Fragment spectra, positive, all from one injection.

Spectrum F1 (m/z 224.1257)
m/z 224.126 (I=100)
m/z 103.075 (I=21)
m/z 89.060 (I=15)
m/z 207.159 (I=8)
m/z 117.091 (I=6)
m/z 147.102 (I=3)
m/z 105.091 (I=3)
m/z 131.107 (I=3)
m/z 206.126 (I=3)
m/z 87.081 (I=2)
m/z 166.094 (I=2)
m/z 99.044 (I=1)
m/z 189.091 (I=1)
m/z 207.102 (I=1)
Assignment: Ion formula C10H19NNaO3+; adduct and structure open. This ion alone may not settle the call. Estimated probability 0.98. RT = 301 s.
Peak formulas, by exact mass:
  224.126 C10H19NNaO3+ (precursor)
  147.102 C7H15O3+ loss of C3H4NNa
  131.107 C7H15O2+ loss of C3H4NNaO
  117.091 C6H13O2+
  105.091 C5H13O2+
  103.075 C5H11O2+
  99.044 C5H7O2+
  89.060 C4H9O2+
  87.081 C5H11O+

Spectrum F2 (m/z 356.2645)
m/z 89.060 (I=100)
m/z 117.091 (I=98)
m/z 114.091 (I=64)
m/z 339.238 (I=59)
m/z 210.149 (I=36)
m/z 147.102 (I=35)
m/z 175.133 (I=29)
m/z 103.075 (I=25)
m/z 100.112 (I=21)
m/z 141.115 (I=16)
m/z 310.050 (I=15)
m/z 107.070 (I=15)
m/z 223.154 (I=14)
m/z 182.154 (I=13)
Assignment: Ion formula C16H38NO7+; adduct and structure open. Estimated probability 1.00. RT = 311 s.
Peak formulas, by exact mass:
  339.238 C16H35O7+ loss of NH3
  223.154 C10H23O5+
  182.154 C11H20NO+
  175.133 C9H19O3+
  147.102 C7H15O3+
  117.091 C6H13O2+
  107.070 C4H11O3+
  103.075 C5H11O2+
  89.060 C4H9O2+

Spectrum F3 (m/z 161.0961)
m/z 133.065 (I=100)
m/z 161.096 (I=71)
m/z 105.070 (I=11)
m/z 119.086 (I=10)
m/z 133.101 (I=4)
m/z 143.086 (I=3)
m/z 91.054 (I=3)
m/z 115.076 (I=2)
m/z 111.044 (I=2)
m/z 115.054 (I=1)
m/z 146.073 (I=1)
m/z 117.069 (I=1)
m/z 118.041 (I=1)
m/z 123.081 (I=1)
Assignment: Ion formula C11H13O+; adduct and structure open. Estimated probability 1.00. RT = 342 s.
Peak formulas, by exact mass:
  161.096 C11H13O+ (precursor)
  133.101 C10H13+ loss of CO
  133.065 C9H9O+ loss of C2H4
  119.086 C9H11+ loss of C2H2O
  105.070 C8H9+ loss of C3H4O

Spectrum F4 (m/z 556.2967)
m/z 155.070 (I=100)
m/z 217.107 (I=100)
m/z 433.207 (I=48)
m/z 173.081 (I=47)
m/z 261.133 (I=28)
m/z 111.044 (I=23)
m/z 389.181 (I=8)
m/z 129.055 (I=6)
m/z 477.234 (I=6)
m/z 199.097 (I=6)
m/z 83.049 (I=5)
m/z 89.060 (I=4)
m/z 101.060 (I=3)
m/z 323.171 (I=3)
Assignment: Likely formula C24H42O13 ([M+NH4]+, ion C24H46NO13+). Estimated probability 0.97. RT = 377 s.
Peak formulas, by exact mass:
  477.234 C22H37O11+ loss of C2H9NO2
  261.133 C12H21O6+
  217.107 C10H17O5+
  199.097 C10H15O4+
  173.081 C8H13O4+
  155.070 C8H11O3+
  129.055 C6H9O3+
  111.044 C6H7O2+
  83.049 C5H7O+
Ranked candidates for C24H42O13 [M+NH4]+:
  O=C(CCCCC(=O)OCCOCCOC(=O)CCCCC(=O)OCCOCCO)OCCOCCO (in silico) (18%)
  other (82%)

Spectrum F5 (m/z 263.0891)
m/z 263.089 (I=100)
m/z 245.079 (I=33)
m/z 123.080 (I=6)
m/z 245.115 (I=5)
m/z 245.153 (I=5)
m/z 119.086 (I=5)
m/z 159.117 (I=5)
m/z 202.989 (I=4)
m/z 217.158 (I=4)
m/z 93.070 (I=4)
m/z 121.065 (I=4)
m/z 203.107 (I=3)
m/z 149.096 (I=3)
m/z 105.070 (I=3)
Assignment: Likely formula C12H16O5 ([M+Na]+, ion C12H16NaO5+). Estimated probability 0.91. RT = 378 s.
Peak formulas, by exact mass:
  263.089 C12H16NaO5+ (precursor)
  245.079 C12H14NaO4+ loss of H2O
  149.096 C10H13O+
  123.080 C8H11O+
  121.065 C8H9O+
  119.086 C9H11+
  105.070 C8H9+
  93.070 C7H9+

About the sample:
Source given for the study: environmental samples
Instrument: Q Exactive
Study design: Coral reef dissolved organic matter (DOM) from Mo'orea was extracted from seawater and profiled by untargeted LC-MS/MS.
Method: Q Exactive LC-MS/MS, PPL extract
Setting: coral reef, Mo'orea
Material: seawater DOM (PPL extract)
Study: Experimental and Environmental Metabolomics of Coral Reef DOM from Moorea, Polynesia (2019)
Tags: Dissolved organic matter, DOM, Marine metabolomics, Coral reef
